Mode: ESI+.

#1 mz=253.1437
m/z 253.1434 31% = C14H21O4+ precursor; 235.1328 40% = C14H19O3+ (H2O lost); 217.1225 13% = C14H17O2+ (2 H2O lost); 207.1378 13% = C13H19O2+ (CH2O2 lost); 193.1223 100% = C12H17O2+ (C2H4O2 lost); 189.1274 17% = C13H17O+ (CH2O2 + H2O lost); 175.1117 17% = C12H15O+ (C2H6O3 lost); 165.0546 19% = C9H9O3+ (C5H12O lost); 151.0754 97% = C9H11O2+; 137.0597 25% = C8H9O2+; 123.0804 15%; 123.0440 27% = C7H7O2+; 109.0284 14% = C6H5O2+; 107.0855 16% = C8H11+
Ion C14H21O4+, likely [M+H]+ of C14H20O4; structure open. Estimated probability 0.79. tR 6.9 min.

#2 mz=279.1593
m/z 279.1586 100% = C16H23O4+ precursor; 261.1484 71% = C16H21O3+ (H2O lost); 243.1380 29% = C16H19O2+ (2 H2O lost); 233.1537 46% = C15H21O2+ (CH2O2 lost); 219.1378 40% = C14H19O2+ (C2H4O2 lost); 219.1020 29% = C13H15O3+ (C3H8O lost); 215.1429 36% = C15H19O+ (CH2O2 + H2O lost); 201.1273 41% = C14H17O+ (C2H6O3 lost); 187.1119 28% = C13H15O+ (C3H8O3 lost); 173.1325 32%; 173.0961 29% = C12H13O+; 159.1167 32% = C12H15+; 145.1011 32%; 119.0855 33% = C9H11+
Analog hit: Damsin | C=C1C(=O)OC2C1CCC(C)C1CCC(=O)C12C | [M+H]+ | delta +30.0106 | +CH2O. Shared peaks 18, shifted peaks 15. Formula C16H22O4, [M+H]+. The scaffold is a hypothesis. tR 7.0 min.

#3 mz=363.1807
m/z 363.1790 100% = C20H27O6+ precursor; 345.1698 56% = C20H25O5+ (H2O lost); 327.1589 26% = C20H23O4+ (2 H2O lost); 317.1751 28% = C19H25O4+ (CH2O2 lost); 299.1644 28% = C19H23O3+ (CH2O2 + H2O lost); 285.1487 23% = C18H21O3+ (C2H6O3 lost); 175.1117 23% = C12H15O+; 149.0962 20% = C10H13O+; 133.1012 22%; 109.0648 21% = C7H9O+; 107.0856 26% = C8H11+; 95.0855 25% = C7H11+; 93.0699 20% = C7H9+; 81.0700 20% = C6H9+
Ion C20H27O6+, likely [M+H]+ of C20H26O6; structure open. Estimated probability 0.83. tR 7.1 min.

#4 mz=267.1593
m/z 267.1587 36% = C15H23O4+ precursor; 249.1482 52% = C15H21O3+ (H2O lost); 231.1381 24% = C15H19O2+ (2 H2O lost); 221.1535 100% = C14H21O2+ (CH2O2 lost); 207.1377 20% = C13H19O2+ (C2H4O2 lost); 203.1430 33% = C14H19O+ (CH2O2 + H2O lost); 189.1273 26% = C13H17O+ (C2H6O3 lost); 161.1325 97% = C12H17+; 151.0753 21% = C9H11O2+; 133.1011 28%; 123.0804 21%; 119.0855 24% = C9H11+; 109.0648 20% = C7H9O+; 107.0855 21% = C8H11+
The ion is C15H23O4+. Estimated probability 1.00. tR 6.7 min.

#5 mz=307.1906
m/z 307.1905 100% = C18H27O4+ precursor; 289.1800 31% = C18H25O3+ (H2O lost); 289.1441 21%; 271.1693 19% = C18H23O2+ (2 H2O lost); 229.1052 22%; 207.1380 29% = C13H19O2+; 189.1273 27% = C13H17O+; 151.0754 62% = C9H11O2+; 135.0805 18%; 123.0804 21%; 109.1012 34% = C8H13+; 109.0648 24% = C7H9O+; 107.0855 21% = C8H11+; 95.0855 21% = C7H11+
The ion is C18H27O4+. Estimated probability 0.99. tR 6.9 min.

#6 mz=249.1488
m/z 249.1478 100% = C15H21O3+ precursor; 231.1373 45% = C15H19O2+ (H2O lost); 213.1273 34% = C15H17O+ (2 H2O lost); 203.1431 26% = C14H19O+ (CH2O2 lost); 203.1062 22% = C13H15O2+ (C2H6O lost); 193.0858 18% = C11H13O3+ (C4H8 lost); 189.1271 27% = C13H17O+ (C2H4O2 lost); 175.1116 19% = C12H15O+ (C3H6O2 lost); 161.1325 27% = C12H17+ (C3H4O3 lost); 161.0961 20% = C11H13O+ (C4H8O2 lost); 147.0804 18% = C10H11O+; 145.1012 20%; 119.0855 22% = C9H11+; 95.0491 19% = C6H7O+
The ion is C15H21O3+. Class: Prenol lipids. Estimated probability 1.00. tR 6.8 min.

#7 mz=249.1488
m/z 249.1481 100% = C15H21O3+ precursor; 231.1378 42% = C15H19O2+ (H2O lost); 213.1274 26% = C15H17O+ (2 H2O lost); 203.1431 19% = C14H19O+ (CH2O2 lost); 203.1064 20% = C13H15O2+ (C2H6O lost); 193.0859 29% = C11H13O3+ (C4H8 lost); 189.1273 29% = C13H17O+ (C2H4O2 lost); 189.0909 18% = C12H13O2+ (C3H8O lost); 175.0753 18% = C11H11O2+ (C4H10O lost); 171.1168 21% = C13H15+ (C2H6O3 lost); 161.0961 17% = C11H13O+ (C4H8O2 lost); 147.0804 18% = C10H11O+; 145.1012 20%; 119.0855 18% = C9H11+
The ion is C15H21O3+. Estimated probability 1.00. tR 7.0 min.

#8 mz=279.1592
m/z 279.1584 89% = C16H23O4+ precursor; 261.1487 47% = C16H21O3+ (H2O lost); 243.1380 25% = C16H19O2+ (2 H2O lost); 219.1377 31% = C14H19O2+ (C2H4O2 lost); 219.1019 25% = C13H15O3+ (C3H8O lost); 215.1427 24% = C15H19O+ (CH2O2 + H2O lost); 205.0858 39% = C12H13O3+ (C4H10O lost); 201.1273 24% = C14H17O+ (C2H6O3 lost); 137.0961 30% = C9H13O+; 123.0440 58% = C7H7O2+; 119.0855 25% = C9H11+; 109.1012 100% = C8H13+; 107.0855 29% = C8H11+; 95.0855 25% = C7H11+
The ion is C16H23O4+. Estimated probability 0.99. tR 6.8 min.

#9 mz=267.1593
m/z 267.1588 96% = C15H23O4+ precursor; 249.1486 65% = C15H21O3+ (H2O lost); 231.1382 26% = C15H19O2+ (2 H2O lost); 211.0964 27% = C11H15O4+ (C4H8 lost); 193.0859 61% = C11H13O3+ (C4H10O lost); 189.1273 46% = C13H17O+ (C2H6O3 lost); 151.0754 100% = C9H11O2+; 133.1011 17%; 123.0804 15%; 119.0855 19% = C9H11+; 113.0233 21% = C5H5O3+; 99.0441 19% = C5H7O2+; 97.0648 16% = C6H9O+; 81.0701 16% = C6H9+
The ion is C15H23O4+. Estimated probability 1.00. tR 6.9 min.

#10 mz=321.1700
m/z 321.1689 100% = C18H25O5+ precursor; 303.1595 57% = C18H23O4+ (H2O lost); 285.1487 31% = C18H21O3+ (2 H2O lost); 275.1644 24% = C17H23O3+ (CH2O2 lost); 261.1488 22% = C16H21O3+ (C2H4O2 lost); 257.1539 26% = C17H21O2+ (CH2O2 + H2O lost); 243.1389 21% = C16H19O2+ (C2H6O3 lost); 161.0962 21% = C11H13O+; 135.0804 22%; 133.1012 20%; 109.0648 25% = C7H9O+; 107.0855 26% = C8H11+; 99.0441 20% = C5H7O2+; 93.0700 21% = C7H9+
The ion is C18H25O5+. Estimated probability 1.00. tR 6.9 min.

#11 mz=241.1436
m/z 241.1433 11% = C13H21O4+ precursor; 223.1329 4%; 209.1173 100% = C12H17O3+ (CH4O lost); 195.1378 5% = C12H19O2+ (CH2O2 lost); 181.1222 12% = C11H17O2+ (C2H4O2 lost); 177.0911 11% = C11H13O2+ (C2H8O2 lost); 163.1119 3%; 153.0546 22% = C8H9O3+ (C5H12O lost); 149.0961 22% = C10H13O+ (C3H8O3 lost); 125.0597 4%; 121.1012 9%; 121.0648 5% = C8H9O+; 107.0856 8% = C8H11+; 93.0700 5% = C7H9+
Ion C13H21O4+, likely [M+H]+ of C13H20O4; structure open. Estimated probability 0.97. tR 6.9 min.

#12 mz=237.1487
m/z 237.1485 100% = C14H21O3+ precursor; 219.1733 8%; 219.1382 22% = C14H19O2+ (H2O lost); 191.1067 10% = C12H15O2+ (C2H6O lost); 181.0859 12% = C10H13O3+ (C4H8 lost); 177.1273 13% = C12H17O+ (C2H4O2 lost); 177.0911 9% = C11H13O2+ (C3H8O lost); 163.1118 14% = C11H15O+ (C3H6O2 lost); 163.0753 12% = C10H11O2+ (C4H10O lost); 159.1169 20% = C12H15+ (C2H6O3 lost); 135.1168 9% = C10H15+; 135.0804 10%; 107.0856 8% = C8H11+; 93.0699 8% = C7H9+
Ion C14H21O3+, likely [M+H]+ of C14H20O3; structure open. Estimated probability 0.88. tR 6.8 min.

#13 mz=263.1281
m/z 263.1278 100% = C15H19O4+ precursor; 245.1172 15% = C15H17O3+ (H2O lost); 221.1174 86% = C13H17O3+ (C2H2O lost); 217.1223 13% = C14H17O2+ (CH2O2 lost); 203.1066 67% = C13H15O2+ (C2H4O2 lost); 175.1118 17% = C12H15O+ (C3H4O3 lost); 161.0962 11% = C11H13O+; 157.1012 12% = C12H13+; 153.0911 38% = C9H13O2+; 137.0233 59% = C7H5O3+; 125.0961 17% = C8H13O+; 111.0805 12% = C7H11O+; 107.0855 21% = C8H11+; 95.0127 10% = C5H3O2+
The ion is C15H19O4+. Estimated probability 1.00. tR 7.1 min.

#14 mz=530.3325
m/z 530.3325 100% = C27H48NO9+ precursor; 512.3219 35% = C27H46NO8+ (H2O lost); 494.3118 2% = C27H44NO7+ (2 H2O lost); 277.1797 2% = C17H25O3+; 236.1494 38% = C10H22NO5+; 231.1750 1%; 175.1119 1%; 162.1125 3% = C7H16NO3+; 161.0963 1%; 144.1020 7% = C7H14NO2+; 137.0597 7% = C8H9O2+; 111.0441 2% = C6H7O2+; 100.1121 6% = C6H14N+; 81.0700 1%
Tentative composition C27H48NO9+. Estimated probability 0.69. tR 7.0 min.

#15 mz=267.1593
m/z 267.1589 74% = C15H23O4+ precursor; 249.1485 100% = C15H21O3+ (H2O lost); 231.1382 44% = C15H19O2+ (2 H2O lost); 217.1225 27% = C14H17O2+ (CH6O2 lost); 193.0860 83% = C11H13O3+ (C4H10O lost); 189.1274 46% = C13H17O+ (C2H6O3 lost); 175.1118 27% = C12H15O+ (C3H8O3 lost); 151.0754 48% = C9H11O2+; 133.1012 26%; 123.0805 32%; 121.1012 25%; 119.0855 31% = C9H11+; 109.1013 26% = C8H13+; 109.0648 29% = C7H9O+
The ion is C15H23O4+. Estimated probability 1.00. tR 7.0 min.

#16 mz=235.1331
m/z 235.1324 100% = C14H19O3+ precursor; 217.1223 52% = C14H17O2+ (H2O lost); 217.0865 32%; 193.1221 41% = C12H17O2+ (C2H2O lost); 189.1273 61% = C13H17O+ (CH2O2 lost); 175.1117 56% = C12H15O+ (C2H4O2 lost); 175.0754 37% = C11H11O2+ (C3H8O lost); 161.1326 31% = C12H17+ (C2H2O3 lost); 161.0961 36% = C11H13O+ (C3H6O2 lost); 151.0754 99% = C9H11O2+ (C5H8O lost); 133.1011 37%; 123.0440 88% = C7H7O2+; 119.0855 37% = C9H11+; 105.0699 31% = C8H9+
The ion is C14H19O3+. Estimated probability 1.00. tR 6.9 min.

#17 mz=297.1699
m/z 297.1679 47% = C16H25O5+ precursor; 279.1591 74% = C16H23O4+ (H2O lost); 261.1487 64% = C16H21O3+ (2 H2O lost); 233.1539 52% = C15H21O2+ (CH2O2 + H2O lost); 219.1381 52% = C14H19O2+ (C2H6O3 lost); 205.1224 47% = C13H17O2+ (C3H8O3 lost); 169.0862 100% = C9H13O3+; 159.1169 49% = C12H15+; 145.1012 49%; 123.0805 55%; 119.0855 50% = C9H11+; 111.0442 47% = C6H7O2+; 107.0856 56% = C8H11+; 95.0856 53% = C7H11+
The ion is C16H25O5+. Estimated probability 1.00. tR 7.0 min.

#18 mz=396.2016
m/z 379.1759 66% = C20H27O7+ (NH3 lost); 361.2021 23%; 361.1647 100% = C20H25O6+ (H2O + NH3 lost); 343.1539 45% = C20H23O5+ (2 H2O + NH3 lost); 333.1698 48% = C19H25O5+ (CH5NO2 lost); 319.1544 23% = C18H23O5+ (C2H7NO2 lost); 315.1589 51% = C19H23O4+ (CH7NO3 lost); 301.1433 29% = C18H21O4+ (C2H9NO3 lost); 297.1485 29% = C19H21O3+ (CH9NO4 lost); 273.1487 22% = C17H21O3+; 195.1171 32% = C15H15+; 123.0806 24%; 109.0649 23% = C7H9O+; 107.0855 21% = C8H11+
Ion C20H30NO7+, likely [M+NH4]+ of C20H26O7; structure open. Estimated probability 0.95. tR 6.8 min.

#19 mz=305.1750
m/z 305.1747 100% = C18H25O4+ precursor; 287.1643 59% = C18H23O3+ (H2O lost); 287.1290 24%; 273.0866 28%; 269.1537 24% = C18H21O2+ (2 H2O lost); 259.1694 27% = C17H23O2+ (CH2O2 lost); 245.1532 30% = C16H21O2+ (C2H4O2 lost); 167.0704 48% = C9H11O3+; 161.0960 25% = C11H13O+; 151.0754 36% = C9H11O2+; 145.1012 25%; 109.1012 35% = C8H13+; 109.0648 49% = C7H9O+; 107.0855 30% = C8H11+
The ion is C18H25O4+. Estimated probability 0.99. tR 7.0 min.

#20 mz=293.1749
m/z 293.1744 100% = C17H25O4+ precursor; 275.1642 72% = C17H23O3+ (H2O lost); 233.1173 34% = C14H17O3+ (C3H8O lost); 229.1587 35% = C16H21O+ (CH2O2 + H2O lost); 183.1013 33% = C10H15O3+; 145.1012 37%; 137.0961 38% = C9H13O+; 135.0804 34%; 119.0855 34% = C9H11+; 111.0804 43% = C7H11O+; 109.1012 56% = C8H13+; 109.0648 48% = C7H9O+; 107.0855 34% = C8H11+; 93.0699 67% = C7H9+
The ion is C17H25O4+. Estimated probability 1.00. tR 7.0 min.

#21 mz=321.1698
m/z 321.1685 100% = C18H25O5+ precursor; 303.1593 56% = C18H23O4+ (H2O lost); 285.1487 27% = C18H21O3+ (2 H2O lost); 275.1643 26% = C17H23O3+ (CH2O2 lost); 261.1486 28% = C16H21O3+ (C2H4O2 lost); 257.1537 25% = C17H21O2+ (CH2O2 + H2O lost); 161.0961 22% = C11H13O+; 149.0961 21% = C10H13O+; 135.0804 20%; 119.0855 21% = C9H11+; 109.1012 20% = C8H13+; 109.0648 23% = C7H9O+; 107.0856 28% = C8H11+; 95.0855 24% = C7H11+
The ion is C18H25O5+. Estimated probability 0.99. tR 7.0 min.

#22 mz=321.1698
m/z 321.1686 100% = C18H25O5+ precursor; 303.1592 48% = C18H23O4+ (H2O lost); 289.1533 23%; 285.1489 27% = C18H21O3+ (2 H2O lost); 275.1644 24% = C17H23O3+ (CH2O2 lost); 261.1487 21% = C16H21O3+ (C2H4O2 lost); 257.1532 22% = C17H21O2+ (CH2O2 + H2O lost); 243.1378 18% = C16H19O2+ (C2H6O3 lost); 109.1012 21% = C8H13+; 109.0648 21% = C7H9O+; 107.0855 20% = C8H11+; 97.0648 18% = C6H9O+; 95.0855 18% = C7H11+; 93.0699 18% = C7H9+
The ion is C18H25O5+. Estimated probability 0.97. tR 6.8 min.

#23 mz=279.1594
m/z 279.1588 100% = C16H23O4+ precursor; 261.1484 6% = C16H21O3+ (H2O lost); 237.1484 24% = C14H21O3+ (C2H2O lost); 219.1378 8% = C14H19O2+ (C2H4O2 lost); 167.1066 6% = C10H15O2+; 161.0961 4% = C11H13O+; 159.1169 4% = C12H15+; 153.0906 4% = C9H13O2+; 153.0546 23% = C8H9O3+; 149.0961 4% = C10H13O+; 135.0803 4%; 125.0596 4% = C7H9O2+; 121.0647 4% = C8H9O+; 107.0855 5% = C8H11+
The ion is C16H23O4+. Estimated probability 1.00. tR 6.7 min.

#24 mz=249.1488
m/z 249.1486 100% = C15H21O3+ precursor; 231.1373 52% = C15H19O2+ (H2O lost); 231.1017 38%; 213.1273 28% = C15H17O+ (2 H2O lost); 203.1431 32% = C14H19O+ (CH2O2 lost); 203.1063 33% = C13H15O2+ (C2H6O lost); 189.1272 35% = C13H17O+ (C2H4O2 lost); 189.0910 27% = C12H13O2+ (C3H8O lost); 175.1116 27% = C12H15O+ (C3H6O2 lost); 161.0962 28% = C11H13O+ (C4H8O2 lost); 149.0962 35% = C10H13O+; 126.0914 52%; 96.0808 48%; 83.0857 28% = C6H11+
The ion is C15H21O3+. Estimated probability 1.00. tR 6.9 min.

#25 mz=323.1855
m/z 323.1836 85% = C18H27O5+ precursor; 305.1749 76% = C18H25O4+ (H2O lost); 305.1375 37%; 287.1642 45% = C18H23O3+ (2 H2O lost); 121.1012 38%; 119.0855 38% = C9H11+; 115.0753 51% = C6H11O2+; 109.1012 41% = C8H13+; 109.0648 38% = C7H9O+; 107.0855 39% = C8H11+; 102.0630 44%; 101.0597 100% = C5H9O2+; 93.0700 35% = C7H9+; 83.0493 66% = C5H7O+
The ion is C18H27O5+. Estimated probability 0.98. tR 7.1 min.

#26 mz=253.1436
m/z 253.1431 50% = C14H21O4+ precursor; 235.1329 58% = C14H19O3+ (H2O lost); 221.1169 73% = C13H17O3+ (CH4O lost); 207.1380 84% = C13H19O2+ (CH2O2 lost); 193.1224 35% = C12H17O2+ (C2H4O2 lost); 179.1066 60% = C11H15O2+ (C3H6O2 lost); 165.0911 80% = C10H13O2+ (C4H8O2 lost); 161.0962 100% = C11H13O+ (C3H8O3 lost); 147.1169 36% = C11H15+; 137.0960 40% = C9H13O+; 137.0598 78% = C8H9O2+; 119.0856 40% = C9H11+; 109.1013 45% = C8H13+; 107.0856 32% = C8H11+
Ion C14H21O4+, likely [M+H]+ of C14H20O4; structure open. Estimated probability 0.86. tR 6.8 min.

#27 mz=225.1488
m/z 207.1379 17% = C13H19O2+ (H2O lost); 207.1016 11%; 189.1273 8% = C13H17O+ (2 H2O lost); 165.1274 11% = C11H17O+ (C2H4O2 lost); 165.0910 24% = C10H13O2+ (C3H8O lost); 161.1325 10% = C12H17+ (CH2O2 + H2O lost); 149.0961 13% = C10H13O+ (C3H8O2 lost); 147.1168 14% = C11H15+ (C2H6O3 lost); 123.0804 8%; 121.1012 15%; 119.0855 10% = C9H11+; 109.1012 100% = C8H13+; 107.0855 15% = C8H11+; 81.0701 8% = C6H9+
The ion is C13H21O3+. Estimated probability 1.00. tR 6.8 min.

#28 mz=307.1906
m/z 307.1904 35% = C18H27O4+ precursor; 289.1801 22% = C18H25O3+ (H2O lost); 289.1441 12%; 271.1694 12% = C18H23O2+ (2 H2O lost); 207.1380 41% = C13H19O2+; 189.1274 32% = C13H17O+; 151.0754 100% = C9H11O2+; 135.0804 12%; 123.0804 18%; 119.0856 10% = C9H11+; 111.0804 11% = C7H11O+; 109.0648 16% = C7H9O+; 99.0440 12% = C5H7O2+; 75.0443 11% = C3H7O2+
The ion is C18H27O4+. Estimated probability 1.00. tR 7.1 min.

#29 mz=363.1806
m/z 363.1787 100% = C20H27O6+ precursor; 345.1700 55% = C20H25O5+ (H2O lost); 327.1593 31% = C20H23O4+ (2 H2O lost); 317.1748 27% = C19H25O4+ (CH2O2 lost); 299.1648 30% = C19H23O3+ (CH2O2 + H2O lost); 285.1492 21% = C18H21O3+ (C2H6O3 lost); 149.0962 21% = C10H13O+; 145.1013 22%; 123.0803 23%; 121.1011 25%; 109.1012 22% = C8H13+; 107.0856 25% = C8H11+; 95.0856 27% = C7H11+; 81.0700 23% = C6H9+
Ion C20H27O6+, likely [M+H]+ of C20H26O6; structure open. Estimated probability 0.83. tR 6.8 min.
Candidates for C20H26O6 [M+H]+, with the chance of each: Nodosin, C=C1C(=O)C23CC1CC(O)C2C12COC(O)C1C(C)(C)CCC2OC3=O 15%; none of these 85%

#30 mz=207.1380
m/z 207.1378 100% = C13H19O2+ precursor; 189.1273 56% = C13H17O+ (H2O lost); 165.1274 52% = C11H17O+ (C2H2O lost); 161.0961 33% = C11H13O+ (C2H6O lost); 151.0754 24% = C9H11O2+ (C4H8 lost); 149.0961 87% = C10H13O+ (C3H6O lost); 147.1168 81% = C11H15+ (C2H4O2 lost); 147.0805 22% = C10H11O+ (C3H8O lost); 121.1012 22%; 119.0855 42% = C9H11+ (C4H8O2 lost); 109.0648 34% = C7H9O+ (C6H10O lost); 107.0855 67% = C8H11+; 105.0699 29% = C8H9+; 95.0492 31% = C6H7O+
The ion is C13H19O2+. Estimated probability 1.00. tR 6.8 min.

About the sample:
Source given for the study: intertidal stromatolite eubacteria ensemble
MS platform: Q Exactive
Material: pool water (dissolved organic matter)
Extract: methanol (100%)
Setting: stromatolite barrage pool
Method: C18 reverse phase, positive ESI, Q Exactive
Site: S7
Dataset: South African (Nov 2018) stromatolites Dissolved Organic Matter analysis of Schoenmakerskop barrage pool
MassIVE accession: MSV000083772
